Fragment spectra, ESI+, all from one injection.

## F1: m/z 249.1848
medium, 4 to 15%: 59.0494 [C3H7O+ loss of C13H18O], 99.0806 [C6H11O+ loss of C10H14O], 133.1014 [C10H13+ loss of C6H12O2], 147.1171 [C11H15+ loss of C5H10O2], 151.1120 [C10H15O+ loss of C6H10O], 165.1275 [C11H17O+ loss of C5H8O], 189.1277 [C13H17O+ loss of C3H8O], 191.1433 [C13H19O+ loss of C3H6O], 205.1590 [C14H21O+ loss of C2H4O], 213.1639 [C16H21+ loss of 2 H2O]
strong, 15 to 50%: 161.0963 [C11H13O+ loss of C5H12O], 189.1640 [C14H21+ loss of C2H4O2]
very strong, over 50%: 231.1746 [C16H23O+ loss of H2O], 249.1850 [C16H25O2+ (precursor)]
Which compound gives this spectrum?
Ion C16H25O2+, likely [M+H]+ of C16H24O2; structure open. Eluted at 4.5 min.

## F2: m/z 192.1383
weak, up to 4%: 98.0966, 105.0337, 156.1384, 160.0508, 164.1073, 174.0553, 174.0914, 177.9566
medium, 4 to 15%: 100.0759 [C5H10NO+ loss of C7H8], 174.1493
very strong, over 50%: 119.0493 [C8H7O+ loss of C4H11N], 192.1385 [C12H18NO+ (precursor)]
What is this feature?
The ion is C12H18NO+. Eluted at 4.5 min.

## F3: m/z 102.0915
weak, up to 4%: 56.0498 [C3H6N+ loss of C2H6O], 57.0338, 57.0701 [C4H9+ loss of CH3NO], 60.0446, 72.0809, 74.0965 [C4H12N+ loss of CO], 84.0445, 84.0809 [C5H10N+ loss of H2O]
medium, 4 to 15%: 74.0238, 74.0601 [C3H8NO+ loss of C2H4], 85.0286
strong, 15 to 50%: 58.0654 [C3H8N+ loss of C2H4O]
very strong, over 50%: 102.0915 [C5H12NO+ (precursor)]
Identity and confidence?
The ion is C5H12NO+. Eluted at 4.6 min.

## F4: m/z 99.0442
weak, up to 4%: 53.0026, 65.8972
medium, 4 to 15%: 53.0389 [C4H5+ loss of CH2O2], 55.0544 [C4H7+ loss of CO2], 56.0498, 57.0337 [C3H5O+ loss of C2H2O], 81.0337 [C5H5O+ loss of H2O]
strong, 15 to 50%: 79.0544, 81.0701
very strong, over 50%: 71.0493 [C4H7O+ loss of CO], 99.0442 [C5H7O2+ (precursor)]
What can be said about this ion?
The ion is C5H7O2+. Eluted at 4.6 min.
Structure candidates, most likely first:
- 0.30 Levulinic acid, CC(=O)CCC(=O)O as [M+H-H2O]+
- 0.05 2-methylbut-2-enedial, CC(C=O)=CC=O as [M+H]+
- 0.03 alpha-Angelica lactone, CC1=CCC(=O)O1 as [M+H]+
- 0.62 none of these

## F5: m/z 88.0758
weak, up to 4%: 53.0025, 56.0498 [C3H6N+ loss of CH4O], 58.0654 [C3H8N+ loss of CH2O], 60.0446, 71.0128, 71.0492 [C4H7O+ loss of NH3]
medium, 4 to 15%: 60.0810 [C3H10N+ loss of CO], 72.9982
strong, 15 to 50%: 70.0653 [C4H8N+ loss of H2O]
very strong, over 50%: 88.0759 [C4H10NO+ (precursor)]
What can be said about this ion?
Ion C4H10NO+, likely [M+H]+ of C4H9NO; structure open. Eluted at 4.6 min.
Structure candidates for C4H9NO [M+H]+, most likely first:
- 0.07 3-iminobutan-2-ol, CC(=N)C(C)O
- 0.07 4-iminobutan-2-ol, CC(O)CC=N
- 0.05 4-iminobutan-1-ol, N=CCCCO
- 0.81 none of these

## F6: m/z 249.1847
medium, 4 to 15%: 99.0806 [C6H11O+ loss of C10H14O], 133.1013 [C10H13+ loss of C6H12O2], 147.1170 [C11H15+ loss of C5H10O2], 151.1119 [C10H15O+ loss of C6H10O], 165.1277 [C11H17O+ loss of C5H8O], 175.1123 [C12H15O+ loss of C4H10O], 189.1276 [C13H17O+ loss of C3H8O], 191.1433 [C13H19O+ loss of C3H6O], 207.1745 [C14H23O+ loss of C2H2O], 213.1639 [C16H21+ loss of 2 H2O]
strong, 15 to 50%: 161.0963 [C11H13O+ loss of C5H12O], 189.1641 [C14H21+ loss of C2H4O2]
very strong, over 50%: 231.1745 [C16H23O+ loss of H2O], 249.1849 [C16H25O2+ (precursor)]
Best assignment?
Ion C16H25O2+, likely [M+H]+ of C16H24O2; structure open. Eluted at 4.7 min.

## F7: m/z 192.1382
weak, up to 4%: 72.0445, 98.0966, 105.0336, 136.1205, 160.0513, 164.1072, 174.0556, 174.0917, 174.1362, 177.9569
medium, 4 to 15%: 100.0758 [C5H10NO+ loss of C7H8], 174.1491
very strong, over 50%: 119.0494 [C8H7O+ loss of C4H11N], 192.1386 [C12H18NO+ (precursor)]
What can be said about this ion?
The ion is C12H18NO+. Eluted at 4.7 min.

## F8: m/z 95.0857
weak, up to 4%: 55.0182, 62.9902, 68.0497, 77.0386, 80.0622, 91.0544
medium, 4 to 15%: 53.0389 [C4H5+ loss of C3H6], 65.0388 [C5H5+ loss of C2H6], 93.0701
strong, 15 to 50%: 55.0545 [C4H7+ loss of C3H4]
very strong, over 50%: 67.0544 [C5H7+ loss of C2H4], 95.0857 [C7H11+ (precursor)]
Identity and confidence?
The ion is C7H11+. Eluted at 4.7 min.
Structure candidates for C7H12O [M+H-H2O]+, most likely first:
- 0.11 2E,4Z-Heptadien-1-ol, CCC=CC=CCO
- 0.89 none of these

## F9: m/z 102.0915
weak, up to 4%: 56.0497 [C3H6N+ loss of C2H6O], 57.0338 [C3H5O+ loss of C2H7N], 57.0701 [C4H9+ loss of CH3NO], 60.0446 [C2H6NO+ loss of C3H6], 72.0809, 74.0965 [C4H12N+ loss of CO], 84.0446, 84.0810 [C5H10N+ loss of H2O], 85.0649 [C5H9O+ loss of NH3]
medium, 4 to 15%: 74.0238, 74.0602 [C3H8NO+ loss of C2H4], 85.0286
strong, 15 to 50%: 58.0654 [C3H8N+ loss of C2H4O]
very strong, over 50%: 102.0915 [C5H12NO+ (precursor)]
Identity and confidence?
The ion is C5H12NO+. Eluted at 4.7 min.

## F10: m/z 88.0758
weak, up to 4%: 56.0498 [C3H6N+ loss of CH4O], 58.0654 [C3H8N+ loss of CH2O], 60.0447 [C2H6NO+ loss of C2H4], 71.0129, 71.0493 [C4H7O+ loss of NH3]
medium, 4 to 15%: 60.0811 [C3H10N+ loss of CO], 72.9982
strong, 15 to 50%: 70.0653 [C4H8N+ loss of H2O]
very strong, over 50%: 88.0759 [C4H10NO+ (precursor)]
What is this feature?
The ion is C4H10NO+. Eluted at 4.8 min.

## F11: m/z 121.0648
medium, 4 to 15%: 79.0543 [C6H7+ loss of C2H2O], 81.0007, 84.9598, 97.0077, 104.9483, 105.0449, 106.9639, 111.0234
strong, 15 to 50%: 91.0544 [C7H7+ loss of CH2O], 93.0701 [C7H9+ loss of CO], 95.0493 [C6H7O+ loss of C2H2], 103.0545 [C8H7+ loss of H2O], 105.0701
very strong, over 50%: 121.0649 [C8H9O+ (precursor)]
Best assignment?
The ion is C8H9O+. Eluted at 4.8 min.

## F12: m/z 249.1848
medium, 4 to 15%: 59.0494 [C3H7O+ loss of C13H18O], 99.0807 [C6H11O+ loss of C10H14O], 133.1013 [C10H13+ loss of C6H12O2], 147.1170 [C11H15+ loss of C5H10O2], 165.1276 [C11H17O+ loss of C5H8O], 173.1326 [C13H17+ loss of C3H8O2], 175.1120 [C12H15O+ loss of C4H10O], 187.1485 [C14H19+ loss of C2H6O2], 189.1276 [C13H17O+ loss of C3H8O], 191.1432 [C13H19O+ loss of C3H6O]
strong, 15 to 50%: 161.0963 [C11H13O+ loss of C5H12O], 189.1639 [C14H21+ loss of C2H4O2]
very strong, over 50%: 231.1745 [C16H23O+ loss of H2O], 249.1848 [C16H25O2+ (precursor)]
What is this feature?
Ion C16H25O2+, likely [M+H]+ of C16H24O2; structure open. Eluted at 4.9 min.

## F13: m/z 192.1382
weak, up to 4%: 72.0445, 91.0545, 98.0966, 105.0337, 136.1204, 156.1385, 160.0508, 163.9775, 164.1073, 174.0549
medium, 4 to 15%: 100.0758 [C5H10NO+ loss of C7H8], 174.1490
very strong, over 50%: 119.0493 [C8H7O+ loss of C4H11N], 192.1385 [C12H18NO+ (precursor)]
Identity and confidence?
The ion is C12H18NO+. Eluted at 4.9 min.

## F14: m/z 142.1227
weak, up to 4%: 55.0546 [C4H7+ loss of C4H9NO], 57.0702 [C4H9+ loss of C4H7NO], 60.0038, 60.0447 [C2H6NO+ loss of C6H10], 69.0337 [C4H5O+ loss of C4H11N], 71.0244, 83.0857 [C6H11+ loss of C2H5NO], 84.0809 [C5H10N+ loss of C3H6O], 94.0402, 96.0809 [C6H10N+ loss of C2H6O], 124.0759, 124.1124 [C8H14N+ loss of H2O], 125.0600
very strong, over 50%: 142.1229 [C8H16NO+ (precursor)]
Annotation?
The ion is C8H16NO+. Eluted at 4.9 min.

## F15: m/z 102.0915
weak, up to 4%: 56.0498 [C3H6N+ loss of C2H6O], 57.0337 [C3H5O+ loss of C2H7N], 57.0702 [C4H9+ loss of CH3NO], 74.0966 [C4H12N+ loss of CO], 84.0445, 84.0809 [C5H10N+ loss of H2O]
medium, 4 to 15%: 74.0238, 74.0602 [C3H8NO+ loss of C2H4], 85.0286
strong, 15 to 50%: 58.0654 [C3H8N+ loss of C2H4O]
very strong, over 50%: 102.0916 [C5H12NO+ (precursor)]
Annotation?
The ion is C5H12NO+. Eluted at 4.9 min.

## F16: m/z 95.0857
weak, up to 4%: 55.0182, 62.9293, 62.9902, 68.0497, 76.8860, 77.0386, 88.9722, 91.0544
medium, 4 to 15%: 53.0389 [C4H5+ loss of C3H6], 65.0388 [C5H5+ loss of C2H6], 93.0701
strong, 15 to 50%: 55.0545 [C4H7+ loss of C3H4]
very strong, over 50%: 67.0544 [C5H7+ loss of C2H4], 95.0857 [C7H11+ (precursor)]
Which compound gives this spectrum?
The ion is C7H11+. Eluted at 4.9 min.
Structure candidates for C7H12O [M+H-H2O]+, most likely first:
- 0.11 2E,4Z-Heptadien-1-ol, CCC=CC=CCO
- 0.89 none of these

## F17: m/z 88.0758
weak, up to 4%: 56.0498 [C3H6N+ loss of CH4O], 58.0654 [C3H8N+ loss of CH2O], 60.0446 [C2H6NO+ loss of C2H4], 71.0130, 71.0492 [C4H7O+ loss of NH3]
medium, 4 to 15%: 60.0810 [C3H10N+ loss of CO], 72.9982
strong, 15 to 50%: 70.0653 [C4H8N+ loss of H2O]
very strong, over 50%: 88.0758 [C4H10NO+ (precursor)]
Which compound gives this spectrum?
Ion C4H10NO+, likely [M+H]+ of C4H9NO; structure open. Eluted at 5.0 min.
Structure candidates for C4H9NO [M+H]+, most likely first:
- 0.07 3-iminobutan-2-ol, CC(=N)C(C)O
- 0.07 4-iminobutan-2-ol, CC(O)CC=N
- 0.05 4-iminobutan-1-ol, N=CCCCO
- 0.81 none of these

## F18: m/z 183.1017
strong, 15 to 50%: 81.0700 [C6H9+ loss of C4H6O3], 95.0856 [C7H11+ loss of C3H4O3], 99.0443 [C5H7O2+ loss of C5H8O], 105.0337 [C7H5O+ loss of C3H10O2], 109.1014 [C8H13+ loss of C2H2O3], 123.0807 [C8H11O+ loss of C2H4O2], 130.9820, 137.0960 [C9H13O+ loss of CH2O2], 144.9976, 150.9515, 165.0911 [C10H13O2+ loss of H2O], 165.1027, 171.0132
very strong, over 50%: 183.1020 [C10H15O3+ (precursor)]
What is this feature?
The ion is C10H15O3+. Eluted at 5.0 min.
Structure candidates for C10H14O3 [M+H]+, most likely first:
- 0.19 7,7-dimethyl-2-oxobicyclo[2.2.1]heptane-1-carboxylic acid, CC1(C)C2CCC1(C(=O)O)C(=O)C2
- 0.04 2-(2,5,5-trimethyl-4-oxocyclopent-2-en-1-yl)acetic acid, CC1=CC(=O)C(C)(C)C1CC(=O)O
- 0.77 none of these

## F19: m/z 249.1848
medium, 4 to 15%: 59.0494 [C3H7O+ loss of C13H18O], 99.0807 [C6H11O+ loss of C10H14O], 121.1013 [C9H13+ loss of C7H12O2], 133.1013 [C10H13+ loss of C6H12O2], 147.1170 [C11H15+ loss of C5H10O2], 151.1119 [C10H15O+ loss of C6H10O], 165.1276 [C11H17O+ loss of C5H8O], 187.1485 [C14H19+ loss of C2H6O2], 189.1275 [C13H17O+ loss of C3H8O], 191.1433 [C13H19O+ loss of C3H6O]
strong, 15 to 50%: 161.0963 [C11H13O+ loss of C5H12O], 189.1642 [C14H21+ loss of C2H4O2]
very strong, over 50%: 231.1745 [C16H23O+ loss of H2O], 249.1850 [C16H25O2+ (precursor)]
Which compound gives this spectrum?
Ion C16H25O2+, likely [M+H]+ of C16H24O2; structure open. Eluted at 5.0 min.

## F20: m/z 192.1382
weak, up to 4%: 72.0446, 81.0336, 105.0338, 135.1171, 145.9668, 146.1045, 156.1386, 160.0509, 164.1073, 174.0917
medium, 4 to 15%: 100.0757 [C5H10NO+ loss of C7H8], 174.1491
very strong, over 50%: 119.0493 [C8H7O+ loss of C4H11N], 192.1385 [C12H18NO+ (precursor)]
What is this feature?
The ion is C12H18NO+. Eluted at 5.0 min.

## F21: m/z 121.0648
medium, 4 to 15%: 79.0543 [C6H7+ loss of C2H2O], 84.9599, 97.0079, 104.9484, 105.0449, 106.9639, 111.0235
strong, 15 to 50%: 81.0006, 91.0544 [C7H7+ loss of CH2O], 93.0701 [C7H9+ loss of CO], 95.0493 [C6H7O+ loss of C2H2], 103.0544 [C8H7+ loss of H2O], 105.0701
very strong, over 50%: 121.0650 [C8H9O+ (precursor)]
Annotation?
The ion is C8H9O+. Eluted at 5.1 min.

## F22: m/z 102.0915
weak, up to 4%: 56.0497 [C3H6N+ loss of C2H6O], 57.0337, 57.0701 [C4H9+ loss of CH3NO], 74.0965 [C4H12N+ loss of CO], 84.0445, 84.0809 [C5H10N+ loss of H2O]
medium, 4 to 15%: 74.0237, 74.0602 [C3H8NO+ loss of C2H4], 85.0285
strong, 15 to 50%: 58.0654 [C3H8N+ loss of C2H4O]
very strong, over 50%: 102.0915 [C5H12NO+ (precursor)]
Annotation?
The ion is C5H12NO+. Eluted at 5.1 min.

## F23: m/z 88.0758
weak, up to 4%: 56.0497 [C3H6N+ loss of CH4O], 58.0654 [C3H8N+ loss of CH2O], 59.9904, 60.0446 [C2H6NO+ loss of C2H4], 71.0129, 71.0492 [C4H7O+ loss of NH3], 72.9982
medium, 4 to 15%: 60.0810 [C3H10N+ loss of CO]
strong, 15 to 50%: 70.0653 [C4H8N+ loss of H2O]
very strong, over 50%: 88.0758 [C4H10NO+ (precursor)]
Best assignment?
The ion is C4H10NO+. Eluted at 5.2 min.

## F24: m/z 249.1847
medium, 4 to 15%: 59.0494 [C3H7O+ loss of C13H18O], 99.0806 [C6H11O+ loss of C10H14O], 133.1014 [C10H13+ loss of C6H12O2], 147.1169 [C11H15+ loss of C5H10O2], 151.1120 [C10H15O+ loss of C6H10O], 165.1277 [C11H17O+ loss of C5H8O], 173.1325 [C13H17+ loss of C3H8O2], 175.1117 [C12H15O+ loss of C4H10O], 189.1277 [C13H17O+ loss of C3H8O], 191.1432 [C13H19O+ loss of C3H6O]
strong, 15 to 50%: 161.0963 [C11H13O+ loss of C5H12O], 189.1641 [C14H21+ loss of C2H4O2]
very strong, over 50%: 231.1746 [C16H23O+ loss of H2O], 249.1851 [C16H25O2+ (precursor)]
Annotation?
Ion C16H25O2+, likely [M+H]+ of C16H24O2; structure open. Eluted at 5.2 min.

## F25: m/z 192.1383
weak, up to 4%: 72.0445, 91.0544, 105.0339, 136.1205, 156.1386, 160.0513, 164.0713, 164.1073, 174.0554, 174.0916, 174.1493
medium, 4 to 15%: 100.0760 [C5H10NO+ loss of C7H8]
very strong, over 50%: 119.0494 [C8H7O+ loss of C4H11N], 192.1386 [C12H18NO+ (precursor)]
Which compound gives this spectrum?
The ion is C12H18NO+. Eluted at 5.2 min.

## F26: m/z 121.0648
medium, 4 to 15%: 65.0388 [C5H5+ loss of C3H4O], 79.0544 [C6H7+ loss of C2H2O], 81.0006, 84.9599, 104.9483, 105.0450, 106.9639, 111.0235
strong, 15 to 50%: 91.0544 [C7H7+ loss of CH2O], 95.0494 [C6H7O+ loss of C2H2], 103.0544 [C8H7+ loss of H2O], 105.0701
very strong, over 50%: 93.0701 [C7H9+ loss of CO], 121.0647 [C8H9O+ (precursor)]
Identity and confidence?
The ion is C8H9O+. Eluted at 5.2 min.

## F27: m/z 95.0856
weak, up to 4%: 55.0182, 62.9293, 62.9901, 77.0387, 91.0543
medium, 4 to 15%: 53.0389 [C4H5+ loss of C3H6], 65.0388 [C5H5+ loss of C2H6], 93.0701
strong, 15 to 50%: 55.0545 [C4H7+ loss of C3H4]
very strong, over 50%: 67.0544 [C5H7+ loss of C2H4], 95.0857 [C7H11+ (precursor)]
What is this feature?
The ion is C7H11+. Eluted at 5.3 min.
Structure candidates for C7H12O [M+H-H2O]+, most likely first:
- 0.11 2E,4Z-Heptadien-1-ol, CCC=CC=CCO
- 0.89 none of these

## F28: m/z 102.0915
weak, up to 4%: 56.0498 [C3H6N+ loss of C2H6O], 57.0337, 57.0701 [C4H9+ loss of CH3NO], 60.0446 [C2H6NO+ loss of C3H6], 72.0809, 74.0966 [C4H12N+ loss of CO], 84.0445, 84.0809 [C5H10N+ loss of H2O]
medium, 4 to 15%: 74.0238, 74.0602 [C3H8NO+ loss of C2H4], 85.0286
strong, 15 to 50%: 58.0654 [C3H8N+ loss of C2H4O]
very strong, over 50%: 102.0915 [C5H12NO+ (precursor)]
Best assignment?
The ion is C5H12NO+. Eluted at 5.3 min.

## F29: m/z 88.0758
weak, up to 4%: 53.0025, 56.0498 [C3H6N+ loss of CH4O], 58.0654 [C3H8N+ loss of CH2O], 60.0447 [C2H6NO+ loss of C2H4], 68.0496, 71.0129, 71.0493 [C4H7O+ loss of NH3]
medium, 4 to 15%: 60.0811 [C3H10N+ loss of CO], 72.9982
strong, 15 to 50%: 70.0653 [C4H8N+ loss of H2O]
very strong, over 50%: 88.0759 [C4H10NO+ (precursor)]
Which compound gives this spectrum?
Ion C4H10NO+, likely [M+H]+ of C4H9NO; structure open. Eluted at 5.4 min.
Structure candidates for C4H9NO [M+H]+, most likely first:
- 0.07 3-iminobutan-2-ol, CC(=N)C(C)O
- 0.07 4-iminobutan-2-ol, CC(O)CC=N
- 0.05 4-iminobutan-1-ol, N=CCCCO
- 0.81 none of these

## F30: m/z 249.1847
medium, 4 to 15%: 59.0494 [C3H7O+ loss of C13H18O], 99.0806 [C6H11O+ loss of C10H14O], 121.1013 [C9H13+ loss of C7H12O2], 133.1014 [C10H13+ loss of C6H12O2], 147.1171 [C11H15+ loss of C5H10O2], 165.1276 [C11H17O+ loss of C5H8O], 175.1120 [C12H15O+ loss of C4H10O], 189.1276 [C13H17O+ loss of C3H8O], 191.1434 [C13H19O+ loss of C3H6O], 213.1640 [C16H21+ loss of 2 H2O]
strong, 15 to 50%: 161.0963 [C11H13O+ loss of C5H12O], 189.1640 [C14H21+ loss of C2H4O2]
very strong, over 50%: 231.1746 [C16H23O+ loss of H2O], 249.1850 [C16H25O2+ (precursor)]
Best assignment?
Ion C16H25O2+, likely [M+H]+ of C16H24O2; structure open. Eluted at 5.4 min.

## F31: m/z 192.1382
weak, up to 4%: 72.0446, 105.0335, 136.1205, 156.1384, 160.0509, 162.1371, 164.1072, 174.0552, 174.0917
medium, 4 to 15%: 100.0759 [C5H10NO+ loss of C7H8], 174.1492
very strong, over 50%: 119.0494 [C8H7O+ loss of C4H11N], 192.1386 [C12H18NO+ (precursor)]
Annotation?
The ion is C12H18NO+. Class: Benzene and substituted derivatives. Eluted at 5.4 min.

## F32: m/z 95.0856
weak, up to 4%: 55.0181, 62.9901, 77.0387, 80.0622, 91.0543
medium, 4 to 15%: 53.0389 [C4H5+ loss of C3H6], 65.0388 [C5H5+ loss of C2H6], 93.0701
strong, 15 to 50%: 55.0545 [C4H7+ loss of C3H4]
very strong, over 50%: 67.0544 [C5H7+ loss of C2H4], 95.0857 [C7H11+ (precursor)]
What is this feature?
The ion is C7H11+. Eluted at 5.5 min.
Structure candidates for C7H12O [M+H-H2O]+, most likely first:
- 0.11 2E,4Z-Heptadien-1-ol, CCC=CC=CCO
- 0.89 none of these

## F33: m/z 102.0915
weak, up to 4%: 56.0497 [C3H6N+ loss of C2H6O], 57.0337 [C3H5O+ loss of C2H7N], 57.0701 [C4H9+ loss of CH3NO], 60.0447, 72.0809 [C4H10N+ loss of CH2O], 74.0966 [C4H12N+ loss of CO], 84.0445, 84.0809 [C5H10N+ loss of H2O]
medium, 4 to 15%: 74.0238, 74.0602 [C3H8NO+ loss of C2H4], 85.0286
strong, 15 to 50%: 58.0654 [C3H8N+ loss of C2H4O]
very strong, over 50%: 102.0915 [C5H12NO+ (precursor)]
What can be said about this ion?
The ion is C5H12NO+. Eluted at 5.5 min.

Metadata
Instrument: Q Exactive HF
Setting: river, Luxembourg monitoring
Method: LC-HRMS Q Exactive HF, positive mode
Material: river surface water
Extract: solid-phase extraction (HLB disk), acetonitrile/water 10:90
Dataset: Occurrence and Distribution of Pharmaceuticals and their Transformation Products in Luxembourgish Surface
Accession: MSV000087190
